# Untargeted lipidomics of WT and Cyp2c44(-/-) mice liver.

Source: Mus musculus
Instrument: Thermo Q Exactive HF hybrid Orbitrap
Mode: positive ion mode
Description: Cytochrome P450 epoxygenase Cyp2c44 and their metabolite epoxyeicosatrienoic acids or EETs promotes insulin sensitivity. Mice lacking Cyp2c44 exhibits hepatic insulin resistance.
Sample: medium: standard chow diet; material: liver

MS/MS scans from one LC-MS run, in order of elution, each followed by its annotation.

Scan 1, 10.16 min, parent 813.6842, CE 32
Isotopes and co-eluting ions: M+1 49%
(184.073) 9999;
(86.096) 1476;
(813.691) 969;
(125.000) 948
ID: Lipid: SM 42:2;O2 (C47H93N2O6P, [M+H]+). Only the total of carbons and double bonds is known.
Peak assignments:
  m/z 86.096 C5H12N+
  m/z 125.000 C2H6O4P+
  m/z 184.073 C5H15NO4P+
  m/z 813.691 C47H94N2O6P+ precursor

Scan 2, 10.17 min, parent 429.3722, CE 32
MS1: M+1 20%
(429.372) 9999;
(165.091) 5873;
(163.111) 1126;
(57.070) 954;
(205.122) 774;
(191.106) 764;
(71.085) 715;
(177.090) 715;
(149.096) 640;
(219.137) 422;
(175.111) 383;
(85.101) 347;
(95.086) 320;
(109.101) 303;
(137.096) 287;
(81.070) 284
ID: Ion formula C29H49O2+; adduct and structure open.
Peak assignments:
  m/z 57.070 C4H9+
  m/z 71.085 C5H11+
  m/z 81.070 C6H9+
  m/z 85.101 C6H13+
  m/z 95.086 C7H11+
  m/z 109.101 C8H13+
  m/z 137.096 C9H13O+
  m/z 149.096 C10H13O+
  m/z 163.111 C11H15O+
  m/z 165.091 C10H13O2+
  m/z 175.111 C12H15O+
  m/z 177.090 C11H13O2+
  m/z 191.106 C12H15O2+
  m/z 205.122 C13H17O2+
  m/z 219.137 C14H19O2+
  m/z 429.372 C29H49O2+ precursor

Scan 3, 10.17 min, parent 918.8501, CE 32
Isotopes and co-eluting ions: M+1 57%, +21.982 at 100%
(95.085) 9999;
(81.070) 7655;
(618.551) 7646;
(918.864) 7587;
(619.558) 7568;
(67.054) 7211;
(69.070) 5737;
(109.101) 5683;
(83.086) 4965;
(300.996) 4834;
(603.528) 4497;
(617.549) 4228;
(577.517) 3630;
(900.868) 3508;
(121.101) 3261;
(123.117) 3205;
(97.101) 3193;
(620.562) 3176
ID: Ion formula C58H112NO6+; adduct and structure open.
Peak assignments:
  m/z 67.054 C5H7+
  m/z 69.070 C5H9+
  m/z 81.070 C6H9+
  m/z 83.086 C6H11+
  m/z 95.085 C7H11+
  m/z 97.101 C7H13+
  m/z 109.101 C8H13+
  m/z 577.517 C37H69O4+
  m/z 617.549 C40H73O4+

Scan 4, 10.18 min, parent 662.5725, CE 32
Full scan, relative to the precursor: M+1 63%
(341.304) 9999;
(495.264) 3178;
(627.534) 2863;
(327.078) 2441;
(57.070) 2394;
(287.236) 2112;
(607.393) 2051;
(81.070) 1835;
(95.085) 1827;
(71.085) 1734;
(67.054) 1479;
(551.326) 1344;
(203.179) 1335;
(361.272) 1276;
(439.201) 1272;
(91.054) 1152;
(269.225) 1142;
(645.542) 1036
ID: Level 3: DG 18:0_20:4 | C41H72O5 | [M+NH4]+.
Peak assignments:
  m/z 57.070 C4H9+
  m/z 67.054 C5H7+
  m/z 71.085 C5H11+
  m/z 81.070 C6H9+
  m/z 91.054 C7H7+
  m/z 95.085 C7H11+
  m/z 203.179 C15H23+
  m/z 269.225 C20H29+
  m/z 287.236 C20H31O+
  m/z 341.304 C21H41O3+
  m/z 361.272 C23H37O3+
  m/z 627.534 C41H71O4+
  m/z 645.542 C41H73O5+

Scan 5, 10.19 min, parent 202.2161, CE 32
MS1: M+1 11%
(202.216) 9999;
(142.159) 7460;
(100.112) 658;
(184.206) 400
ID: Likely formula C12H27NO ([M+H]+, ion C12H28NO+).
Possible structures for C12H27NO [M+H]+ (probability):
  4-(dibutylamino)butan-2-ol, CCCCN(CCCC)CCC(C)O (in silico) 0.16
  other 0.84
Peak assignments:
  m/z 100.112 C6H14N+
  m/z 142.159 C9H20N+
  m/z 184.206 C12H26N+
  m/z 202.216 C12H28NO+ precursor

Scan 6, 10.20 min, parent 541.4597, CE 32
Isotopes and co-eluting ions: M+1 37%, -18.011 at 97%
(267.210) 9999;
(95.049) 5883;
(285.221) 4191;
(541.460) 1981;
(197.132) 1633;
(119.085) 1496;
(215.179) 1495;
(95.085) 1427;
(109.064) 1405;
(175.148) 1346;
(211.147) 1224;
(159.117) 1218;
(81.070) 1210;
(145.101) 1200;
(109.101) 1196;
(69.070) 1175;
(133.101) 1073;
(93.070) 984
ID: Ion formula C36H61O3+; adduct and structure open.
Possible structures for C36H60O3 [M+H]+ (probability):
  CCCCCCCCCCCCCCCC(=O)OCC=C(C)C=CC=C(C)C=CC12OC1(C)CCCC2(C)C 0.16
  other 0.84
Peak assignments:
  m/z 69.070 C5H9+
  m/z 81.070 C6H9+
  m/z 93.070 C7H9+
  m/z 95.049 C6H7O+
  m/z 95.085 C7H11+
  m/z 109.064 C7H9O+
  m/z 109.101 C8H13+
  m/z 119.085 C9H11+
  m/z 133.101 C10H13+
  m/z 145.101 C11H13+
  m/z 159.117 C12H15+
  m/z 175.148 C13H19+
  m/z 197.132 C15H17+
  m/z 211.147 C16H19+
  m/z 215.179 C16H23+
  m/z 267.210 C20H27+
  m/z 285.221 C20H29O+
  m/z 541.460 C36H61O3+ precursor

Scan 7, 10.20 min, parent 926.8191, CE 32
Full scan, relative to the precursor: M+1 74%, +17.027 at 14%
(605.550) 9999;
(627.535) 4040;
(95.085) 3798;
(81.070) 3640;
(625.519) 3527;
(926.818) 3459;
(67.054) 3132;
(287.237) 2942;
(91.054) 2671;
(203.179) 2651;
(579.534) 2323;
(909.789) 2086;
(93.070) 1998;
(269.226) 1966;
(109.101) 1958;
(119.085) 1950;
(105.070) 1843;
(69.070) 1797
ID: Lipid: TG 56:5 (C59H104O6, [M+NH4]+).
Peak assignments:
  m/z 67.054 C5H7+
  m/z 69.070 C5H9+
  m/z 81.070 C6H9+
  m/z 91.054 C7H7+
  m/z 93.070 C7H9+
  m/z 95.085 C7H11+
  m/z 105.070 C8H9+
  m/z 109.101 C8H13+
  m/z 119.085 C9H11+
  m/z 203.179 C15H23+
  m/z 269.226 C20H29+
  m/z 287.237 C20H31O+
  m/z 579.534 C37H71O4+
  m/z 605.550 C39H73O4+
  m/z 625.519 C41H69O4+
  m/z 627.535 C41H71O4+
  m/z 909.789 C59H105O6+
  m/z 926.818 C59H108NO6+ precursor

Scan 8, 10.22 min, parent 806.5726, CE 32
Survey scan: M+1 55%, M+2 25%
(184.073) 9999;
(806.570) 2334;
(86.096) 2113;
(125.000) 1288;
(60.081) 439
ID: Level 3: PC 38:6 | C46H80NO8P | [M+H]+. Only the total of carbons and double bonds is known.
Peak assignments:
  m/z 60.081 C3H10N+
  m/z 86.096 C5H12N+
  m/z 125.000 C2H6O4P+
  m/z 184.073 C5H15NO4P+
  m/z 806.570 C46H81NO8P+ precursor

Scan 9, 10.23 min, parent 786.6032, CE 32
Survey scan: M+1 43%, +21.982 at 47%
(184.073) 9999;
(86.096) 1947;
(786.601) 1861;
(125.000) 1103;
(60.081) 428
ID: Fragments are those of a phosphatidylcholine. Mass fits PC 36:2, C44H84NO8P, as [M+H]+.
Peak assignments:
  m/z 60.081 C3H10N+
  m/z 86.096 C5H12N+
  m/z 125.000 C2H6O4P+
  m/z 184.073 C5H15NO4P+
  m/z 786.601 C44H85NO8P+ precursor

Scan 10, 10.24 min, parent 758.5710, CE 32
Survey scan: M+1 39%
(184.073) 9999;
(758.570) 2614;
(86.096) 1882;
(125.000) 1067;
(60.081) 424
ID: Lipid: PC 34:2 (C42H80NO8P, [M+H]+). Sum composition; the individual chains are not resolved.
Peak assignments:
  m/z 60.081 C3H10N+
  m/z 86.096 C5H12N+
  m/z 125.000 C2H6O4P+
  m/z 184.073 C5H15NO4P+
  m/z 758.570 C42H81NO8P+ precursor

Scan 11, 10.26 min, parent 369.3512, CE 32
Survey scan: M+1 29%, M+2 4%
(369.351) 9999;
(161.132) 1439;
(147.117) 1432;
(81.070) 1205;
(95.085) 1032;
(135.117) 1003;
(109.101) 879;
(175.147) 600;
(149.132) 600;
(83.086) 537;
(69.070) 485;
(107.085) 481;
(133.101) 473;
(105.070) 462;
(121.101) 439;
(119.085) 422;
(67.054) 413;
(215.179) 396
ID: Ion formula C27H45+; adduct and structure open. Possibly formed in the source.
Peak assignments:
  m/z 67.054 C5H7+
  m/z 69.070 C5H9+
  m/z 81.070 C6H9+
  m/z 83.086 C6H11+
  m/z 95.085 C7H11+
  m/z 105.070 C8H9+
  m/z 107.085 C8H11+
  m/z 109.101 C8H13+
  m/z 119.085 C9H11+
  m/z 133.101 C10H13+
  m/z 135.117 C10H15+
  m/z 147.117 C11H15+
  m/z 149.132 C11H17+
  m/z 161.132 C12H17+
  m/z 175.147 C13H19+
  m/z 215.179 C16H23+
  m/z 369.351 C27H45+ precursor

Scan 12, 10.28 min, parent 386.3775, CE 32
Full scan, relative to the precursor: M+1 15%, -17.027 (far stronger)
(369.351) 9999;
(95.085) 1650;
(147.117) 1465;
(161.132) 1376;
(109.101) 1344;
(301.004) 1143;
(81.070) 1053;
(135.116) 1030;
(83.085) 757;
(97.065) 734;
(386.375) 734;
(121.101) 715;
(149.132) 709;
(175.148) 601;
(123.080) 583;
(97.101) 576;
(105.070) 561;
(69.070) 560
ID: Ion formula C27H48N+; adduct and structure open.
Peak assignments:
  m/z 69.070 C5H9+
  m/z 81.070 C6H9+
  m/z 83.085 C6H11+
  m/z 95.085 C7H11+
  m/z 97.101 C7H13+
  m/z 105.070 C8H9+
  m/z 109.101 C8H13+
  m/z 135.116 C10H15+
  m/z 147.117 C11H15+
  m/z 149.132 C11H17+
  m/z 161.132 C12H17+
  m/z 175.148 C13H19+
  m/z 369.351 C27H45+
  m/z 386.375 C27H48N+ precursor

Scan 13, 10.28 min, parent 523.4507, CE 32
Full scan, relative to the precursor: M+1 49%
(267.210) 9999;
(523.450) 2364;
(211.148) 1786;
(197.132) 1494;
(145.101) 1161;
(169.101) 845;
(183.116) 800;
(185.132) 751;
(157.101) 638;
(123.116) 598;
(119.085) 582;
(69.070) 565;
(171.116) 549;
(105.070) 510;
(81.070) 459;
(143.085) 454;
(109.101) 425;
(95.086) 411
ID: Ion formula C36H59O2+; adduct and structure open.
Possible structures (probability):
  CCCCCCCCCCCCCCCC(=O)OCC=C(C)C=CC=C(C)C#CC1=C(C)CCCC1(C)C as [M+H]+ (in silico) 0.07
  CCCCCCCCCCCCCCCC(=O)OCC=C(C)C(O)C#CC(C)=CCC1=C(C)CCCC1(C)C as [M+H-H2O]+ 0.03
  other 0.90
Peak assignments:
  m/z 69.070 C5H9+
  m/z 81.070 C6H9+
  m/z 95.086 C7H11+
  m/z 105.070 C8H9+
  m/z 109.101 C8H13+
  m/z 119.085 C9H11+
  m/z 143.085 C11H11+
  m/z 145.101 C11H13+
  m/z 157.101 C12H13+
  m/z 169.101 C13H13+
  m/z 171.116 C13H15+
  m/z 183.116 C14H15+
  m/z 185.132 C14H17+
  m/z 197.132 C15H17+
  m/z 211.148 C16H19+
  m/z 267.210 C20H27+
  m/z 523.450 C36H59O2+ precursor

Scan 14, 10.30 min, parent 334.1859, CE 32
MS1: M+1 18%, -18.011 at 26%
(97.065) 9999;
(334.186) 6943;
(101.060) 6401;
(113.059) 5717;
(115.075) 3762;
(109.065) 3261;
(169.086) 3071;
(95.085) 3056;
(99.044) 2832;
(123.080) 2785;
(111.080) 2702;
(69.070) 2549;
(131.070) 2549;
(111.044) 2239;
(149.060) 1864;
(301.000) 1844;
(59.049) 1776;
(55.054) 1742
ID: Likely formula C15H24O7 ([M+NH4]+, ion C15H28NO7+).
Peak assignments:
  m/z 55.054 C4H7+
  m/z 59.049 C3H7O+
  m/z 69.070 C5H9+
  m/z 95.085 C7H11+
  m/z 97.065 C6H9O+
  m/z 99.044 C5H7O2+
  m/z 101.060 C5H9O2+
  m/z 109.065 C7H9O+
  m/z 111.044 C6H7O2+
  m/z 111.080 C7H11O+
  m/z 113.059 C6H9O2+
  m/z 115.075 C6H11O2+
  m/z 131.070 C6H11O3+
  m/z 149.060 C9H9O2+
  m/z 169.086 C9H13O3+
  m/z 334.186 C15H28NO7+ precursor

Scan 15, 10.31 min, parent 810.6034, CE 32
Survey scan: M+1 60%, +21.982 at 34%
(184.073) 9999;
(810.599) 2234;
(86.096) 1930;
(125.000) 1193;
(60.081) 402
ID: [M+H]+ of PC 38:4, C46H84NO8P (rule-based lipid annotation).
Peak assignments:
  m/z 60.081 C3H10N+
  m/z 86.096 C5H12N+
  m/z 125.000 C2H6O4P+
  m/z 184.073 C5H15NO4P+
  m/z 810.599 C46H85NO8P+ precursor

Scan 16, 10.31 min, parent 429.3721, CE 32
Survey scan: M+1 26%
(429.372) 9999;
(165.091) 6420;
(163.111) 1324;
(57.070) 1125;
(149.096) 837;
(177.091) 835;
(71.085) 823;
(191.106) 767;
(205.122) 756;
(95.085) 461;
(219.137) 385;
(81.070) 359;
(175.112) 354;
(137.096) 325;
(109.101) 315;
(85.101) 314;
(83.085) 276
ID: Ion formula C29H49O2+; adduct and structure open.
Peak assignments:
  m/z 57.070 C4H9+
  m/z 71.085 C5H11+
  m/z 81.070 C6H9+
  m/z 83.085 C6H11+
  m/z 85.101 C6H13+
  m/z 95.085 C7H11+
  m/z 109.101 C8H13+
  m/z 137.096 C9H13O+
  m/z 149.096 C10H13O+
  m/z 163.111 C11H15O+
  m/z 165.091 C10H13O2+
  m/z 175.112 C12H15O+
  m/z 177.091 C11H13O2+
  m/z 191.106 C12H15O2+
  m/z 205.122 C13H17O2+
  m/z 219.137 C14H19O2+
  m/z 429.372 C29H49O2+ precursor

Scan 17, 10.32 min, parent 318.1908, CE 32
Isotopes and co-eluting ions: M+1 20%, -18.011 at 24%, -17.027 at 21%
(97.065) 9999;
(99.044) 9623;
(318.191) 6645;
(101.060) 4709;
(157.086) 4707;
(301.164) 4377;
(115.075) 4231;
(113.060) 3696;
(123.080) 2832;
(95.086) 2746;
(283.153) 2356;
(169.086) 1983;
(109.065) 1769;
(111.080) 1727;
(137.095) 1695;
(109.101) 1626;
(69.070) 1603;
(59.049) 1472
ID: Likely formula C15H24O6 ([M+NH4]+, ion C15H28NO6+).
Peak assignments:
  m/z 59.049 C3H7O+
  m/z 69.070 C5H9+
  m/z 95.086 C7H11+
  m/z 97.065 C6H9O+
  m/z 99.044 C5H7O2+
  m/z 101.060 C5H9O2+
  m/z 109.065 C7H9O+
  m/z 109.101 C8H13+
  m/z 111.080 C7H11O+
  m/z 113.060 C6H9O2+
  m/z 115.075 C6H11O2+
  m/z 137.095 C9H13O+
  m/z 157.086 C8H13O3+
  m/z 169.086 C9H13O3+
  m/z 283.153 C15H23O5+
  m/z 301.164 C15H25O6+
  m/z 318.191 C15H28NO6+ precursor

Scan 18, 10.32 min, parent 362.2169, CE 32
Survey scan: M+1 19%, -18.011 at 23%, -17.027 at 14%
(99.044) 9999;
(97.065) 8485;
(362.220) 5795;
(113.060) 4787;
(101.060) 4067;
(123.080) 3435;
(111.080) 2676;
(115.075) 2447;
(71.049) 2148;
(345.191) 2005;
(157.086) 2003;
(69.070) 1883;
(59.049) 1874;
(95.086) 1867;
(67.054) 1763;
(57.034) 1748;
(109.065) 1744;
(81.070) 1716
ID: No annotation.

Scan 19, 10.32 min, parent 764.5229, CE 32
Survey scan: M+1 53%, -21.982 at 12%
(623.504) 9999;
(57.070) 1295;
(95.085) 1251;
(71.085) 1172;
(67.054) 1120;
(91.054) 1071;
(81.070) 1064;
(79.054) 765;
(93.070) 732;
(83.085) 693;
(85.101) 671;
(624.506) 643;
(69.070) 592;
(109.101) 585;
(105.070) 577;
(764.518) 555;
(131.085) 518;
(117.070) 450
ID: PE 38:6, C43H74NO8P, [M+H]+; phosphatidylethanolamine by its class-specific fragments.
Peak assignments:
  m/z 57.070 C4H9+
  m/z 67.054 C5H7+
  m/z 69.070 C5H9+
  m/z 71.085 C5H11+
  m/z 79.054 C6H7+
  m/z 81.070 C6H9+
  m/z 83.085 C6H11+
  m/z 85.101 C6H13+
  m/z 91.054 C7H7+
  m/z 93.070 C7H9+
  m/z 95.085 C7H11+
  m/z 105.070 C8H9+
  m/z 109.101 C8H13+
  m/z 117.070 C9H9+
  m/z 131.085 C10H11+
  m/z 623.504 C41H67O4+
  m/z 764.518 C43H75NO8P+ precursor

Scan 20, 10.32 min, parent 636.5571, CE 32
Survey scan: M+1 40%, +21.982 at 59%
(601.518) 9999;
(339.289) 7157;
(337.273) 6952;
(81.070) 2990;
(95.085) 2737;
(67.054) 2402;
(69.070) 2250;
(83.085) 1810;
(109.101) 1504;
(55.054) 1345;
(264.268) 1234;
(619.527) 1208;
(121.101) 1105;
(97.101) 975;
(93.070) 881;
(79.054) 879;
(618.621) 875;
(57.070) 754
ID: Head-group and chain ions give diacylglycerol: DG 18:1_18:2, C39H70O5, [M+NH4]+. Chain lengths come from the fragments; sn-positions and double-bond positions are open.
Peak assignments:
  m/z 55.054 C4H7+
  m/z 57.070 C4H9+
  m/z 67.054 C5H7+
  m/z 69.070 C5H9+
  m/z 79.054 C6H7+
  m/z 81.070 C6H9+
  m/z 83.085 C6H11+
  m/z 93.070 C7H9+
  m/z 95.085 C7H11+
  m/z 97.101 C7H13+
  m/z 109.101 C8H13+
  m/z 264.268 C18H34N+
  m/z 337.273 C21H37O3+
  m/z 339.289 C21H39O3+
  m/z 601.518 C39H69O4+
  m/z 619.527 C39H71O5+

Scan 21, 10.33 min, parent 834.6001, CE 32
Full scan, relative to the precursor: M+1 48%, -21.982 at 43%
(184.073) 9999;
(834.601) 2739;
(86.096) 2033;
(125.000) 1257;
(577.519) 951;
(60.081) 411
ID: PC 40:6, C48H84NO8P, [M+H]+; phosphatidylcholine by its class-specific fragments.
Peak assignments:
  m/z 60.081 C3H10N+
  m/z 86.096 C5H12N+
  m/z 125.000 C2H6O4P+
  m/z 184.073 C5H15NO4P+
  m/z 577.519 C37H69O4+
  m/z 834.601 C48H85NO8P+ precursor

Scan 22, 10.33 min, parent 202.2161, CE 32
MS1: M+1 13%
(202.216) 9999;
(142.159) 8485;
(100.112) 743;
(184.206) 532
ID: Likely formula C12H27NO ([M+H]+, ion C12H28NO+).
Possible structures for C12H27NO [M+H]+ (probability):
  4-(dibutylamino)butan-2-ol, CCCCN(CCCC)CCC(C)O (in silico) 0.16
  other 0.84
Peak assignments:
  m/z 100.112 C6H14N+
  m/z 142.159 C9H20N+
  m/z 184.206 C12H26N+
  m/z 202.216 C12H28NO+ precursor

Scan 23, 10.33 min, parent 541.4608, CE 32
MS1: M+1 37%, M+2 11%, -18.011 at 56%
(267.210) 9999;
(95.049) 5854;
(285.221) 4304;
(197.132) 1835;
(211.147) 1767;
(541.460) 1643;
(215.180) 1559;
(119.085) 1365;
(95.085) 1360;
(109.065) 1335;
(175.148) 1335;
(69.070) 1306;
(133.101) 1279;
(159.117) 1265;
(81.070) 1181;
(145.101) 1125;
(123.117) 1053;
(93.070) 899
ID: Ion formula C36H61O3+; adduct and structure open.
Possible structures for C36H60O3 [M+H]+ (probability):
  CCCCCCCCCCCCCCCC(=O)OCC=C(C)C=CC=C(C)C=CC12OC1(C)CCCC2(C)C 0.16
  other 0.84
Peak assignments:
  m/z 69.070 C5H9+
  m/z 81.070 C6H9+
  m/z 93.070 C7H9+
  m/z 95.049 C6H7O+
  m/z 95.085 C7H11+
  m/z 109.065 C7H9O+
  m/z 119.085 C9H11+
  m/z 133.101 C10H13+
  m/z 145.101 C11H13+
  m/z 159.117 C12H15+
  m/z 175.148 C13H19+
  m/z 197.132 C15H17+
  m/z 211.147 C16H19+
  m/z 215.180 C16H23+
  m/z 267.210 C20H27+
  m/z 285.221 C20H29O+
  m/z 541.460 C36H61O3+ precursor

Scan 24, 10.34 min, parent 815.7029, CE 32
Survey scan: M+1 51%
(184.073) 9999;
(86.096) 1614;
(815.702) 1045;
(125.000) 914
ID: [M+H]+ of SM 42:1;O2, C47H95N2O6P (rule-based lipid annotation). Sum composition; the individual chains are not resolved.
Peak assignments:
  m/z 86.096 C5H12N+
  m/z 125.000 C2H6O4P+
  m/z 184.073 C5H15NO4P+
  m/z 815.702 C47H96N2O6P+ precursor

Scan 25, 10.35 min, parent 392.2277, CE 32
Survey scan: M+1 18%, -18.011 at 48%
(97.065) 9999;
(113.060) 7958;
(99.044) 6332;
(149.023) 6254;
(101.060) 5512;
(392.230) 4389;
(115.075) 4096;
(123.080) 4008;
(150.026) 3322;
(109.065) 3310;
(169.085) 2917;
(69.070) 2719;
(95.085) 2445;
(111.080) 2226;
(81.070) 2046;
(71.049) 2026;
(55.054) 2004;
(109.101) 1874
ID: Likely formula C18H30O8 ([M+NH4]+, ion C18H34NO8+).
Peak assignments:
  m/z 55.054 C4H7+
  m/z 69.070 C5H9+
  m/z 71.049 C4H7O+
  m/z 81.070 C6H9+
  m/z 95.085 C7H11+
  m/z 97.065 C6H9O+
  m/z 99.044 C5H7O2+
  m/z 101.060 C5H9O2+
  m/z 109.065 C7H9O+
  m/z 109.101 C8H13+
  m/z 111.080 C7H11O+
  m/z 113.060 C6H9O2+
  m/z 115.075 C6H11O2+
  m/z 149.023 C8H5O3+
  m/z 169.085 C9H13O3+
  m/z 392.230 C18H34NO8+ precursor

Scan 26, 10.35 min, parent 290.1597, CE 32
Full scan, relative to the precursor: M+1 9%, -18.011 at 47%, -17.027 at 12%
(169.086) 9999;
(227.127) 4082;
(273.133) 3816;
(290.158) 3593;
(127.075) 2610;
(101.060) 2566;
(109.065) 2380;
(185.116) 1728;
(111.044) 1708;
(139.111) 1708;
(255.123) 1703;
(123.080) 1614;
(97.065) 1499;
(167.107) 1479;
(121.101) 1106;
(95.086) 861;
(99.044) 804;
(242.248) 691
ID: Ion formula C13H24NO6+; adduct and structure open.
Peak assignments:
  m/z 95.086 C7H11+
  m/z 97.065 C6H9O+
  m/z 99.044 C5H7O2+
  m/z 101.060 C5H9O2+
  m/z 109.065 C7H9O+
  m/z 111.044 C6H7O2+
  m/z 127.075 C7H11O2+
  m/z 139.111 C9H15O+
  m/z 167.107 C10H15O2+
  m/z 169.086 C9H13O3+
  m/z 185.116 C10H17O3+
  m/z 227.127 C12H19O4+
  m/z 255.123 C13H19O5+
  m/z 273.133 C13H21O6+
  m/z 290.158 C13H24NO6+ precursor

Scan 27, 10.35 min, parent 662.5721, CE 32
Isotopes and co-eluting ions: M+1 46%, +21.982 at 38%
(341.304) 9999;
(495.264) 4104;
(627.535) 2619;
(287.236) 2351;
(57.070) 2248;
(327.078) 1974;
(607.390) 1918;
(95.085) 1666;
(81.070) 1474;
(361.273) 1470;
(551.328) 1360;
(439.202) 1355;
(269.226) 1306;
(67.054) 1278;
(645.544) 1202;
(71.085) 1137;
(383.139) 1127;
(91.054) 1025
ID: Lipid: DG 18:0_20:4 (C41H72O5, [M+NH4]+). Double-bond positions are not determined.
Peak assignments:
  m/z 57.070 C4H9+
  m/z 67.054 C5H7+
  m/z 71.085 C5H11+
  m/z 81.070 C6H9+
  m/z 91.054 C7H7+
  m/z 95.085 C7H11+
  m/z 269.226 C20H29+
  m/z 287.236 C20H31O+
  m/z 341.304 C21H41O3+
  m/z 361.273 C23H37O3+
  m/z 627.535 C41H71O4+
  m/z 645.544 C41H73O5+

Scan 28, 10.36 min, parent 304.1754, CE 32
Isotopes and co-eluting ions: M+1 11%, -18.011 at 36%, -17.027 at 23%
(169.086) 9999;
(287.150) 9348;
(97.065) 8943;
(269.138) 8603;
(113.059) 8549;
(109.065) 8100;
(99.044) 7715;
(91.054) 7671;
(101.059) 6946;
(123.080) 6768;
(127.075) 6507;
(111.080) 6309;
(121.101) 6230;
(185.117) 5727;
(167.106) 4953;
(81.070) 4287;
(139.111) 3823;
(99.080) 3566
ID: Ion formula C14H26NO6+; adduct and structure open.
Peak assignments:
  m/z 81.070 C6H9+
  m/z 91.054 C7H7+
  m/z 97.065 C6H9O+
  m/z 99.044 C5H7O2+
  m/z 99.080 C6H11O+
  m/z 101.059 C5H9O2+
  m/z 109.065 C7H9O+
  m/z 111.080 C7H11O+
  m/z 113.059 C6H9O2+
  m/z 127.075 C7H11O2+
  m/z 139.111 C9H15O+
  m/z 167.106 C10H15O2+
  m/z 169.086 C9H13O3+
  m/z 185.117 C10H17O3+
  m/z 269.138 C14H21O5+
  m/z 287.150 C14H23O6+

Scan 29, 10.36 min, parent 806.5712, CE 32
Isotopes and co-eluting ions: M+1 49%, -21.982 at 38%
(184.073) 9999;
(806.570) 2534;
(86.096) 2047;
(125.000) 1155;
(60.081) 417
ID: Lipid: PC 38:6 (C46H80NO8P, [M+H]+). Only the total of carbons and double bonds is known.
Peak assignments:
  m/z 60.081 C3H10N+
  m/z 86.096 C5H12N+
  m/z 125.000 C2H6O4P+
  m/z 184.073 C5H15NO4P+
  m/z 806.570 C46H81NO8P+ precursor
